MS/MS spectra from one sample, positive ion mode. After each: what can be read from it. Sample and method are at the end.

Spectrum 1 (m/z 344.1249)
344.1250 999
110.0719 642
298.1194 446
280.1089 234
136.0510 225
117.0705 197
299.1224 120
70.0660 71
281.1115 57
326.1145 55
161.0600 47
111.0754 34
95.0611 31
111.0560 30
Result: Likely formula C17H17N3O5 ([M+H]+, ion C17H18N3O5+). Likely class: Carboxylic acids and derivatives. Confidence 0.81. tR 367 s.
Fragment ions: 344.1250: C17H18N3O5+ (precursor); 326.1145: C17H16N3O4+ (H2O lost); 298.1194: C16H16N3O3+ (CH2O2 lost); 280.1089: C16H14N3O2+ (CH2O2 + H2O lost); 161.0600: C10H9O2+; 136.0510: C6H6N3O+; 117.0705: C9H9+; 111.0560: C5H7N2O+; 110.0719: C5H8N3+; 95.0611: C5H7N2+; 70.0660: C4H8N+

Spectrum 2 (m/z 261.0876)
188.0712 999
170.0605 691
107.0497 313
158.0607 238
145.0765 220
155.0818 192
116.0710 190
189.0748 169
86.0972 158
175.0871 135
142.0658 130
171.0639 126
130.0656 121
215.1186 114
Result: Likely formula C13H12N2O4 ([M+H]+, ion C13H13N2O4+). Confidence 0.83. tR 367 s.
Structure candidates for C13H12N2O4 [M+H]+, most likely first: 10% O=C(O)C1Cc2c([nH]c3ccccc23)C(C(=O)O)N1; 90% other
Fragment ions: 188.0712: C11H10NO2+ (C2H3NO2 lost); 175.0871: C10H11N2O+ (C3H2O3 lost); 170.0605: C11H8NO+ (C2H5NO3 lost); 158.0607: C10H8NO+; 145.0765: C9H9N2+; 142.0658: C10H8N+; 130.0656: C9H8N+; 107.0497: C7H7O+

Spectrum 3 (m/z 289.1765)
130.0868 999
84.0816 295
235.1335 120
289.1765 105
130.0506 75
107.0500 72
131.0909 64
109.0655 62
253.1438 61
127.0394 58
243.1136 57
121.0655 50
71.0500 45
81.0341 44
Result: Likely formula C13H24N2O5 ([M+H]+, ion C13H25N2O5+). Likely class: Carboxylic acids and derivatives. Confidence 0.96. tR 368 s.
Fragment ions: 289.1765: C13H25N2O5+ (precursor); 130.0868: C6H12NO2+; 130.0506: C5H8NO3+; 127.0394: C6H7O3+; 121.0655: C8H9O+; 109.0655: C7H9O+; 107.0500: C7H7O+; 84.0816: C5H10N+; 81.0341: C5H5O+; 71.0500: C4H7O+

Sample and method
Sample origin: Cyrtopodium glutiniferum
Mass spectrometer: Q Exactive Plus
Preparation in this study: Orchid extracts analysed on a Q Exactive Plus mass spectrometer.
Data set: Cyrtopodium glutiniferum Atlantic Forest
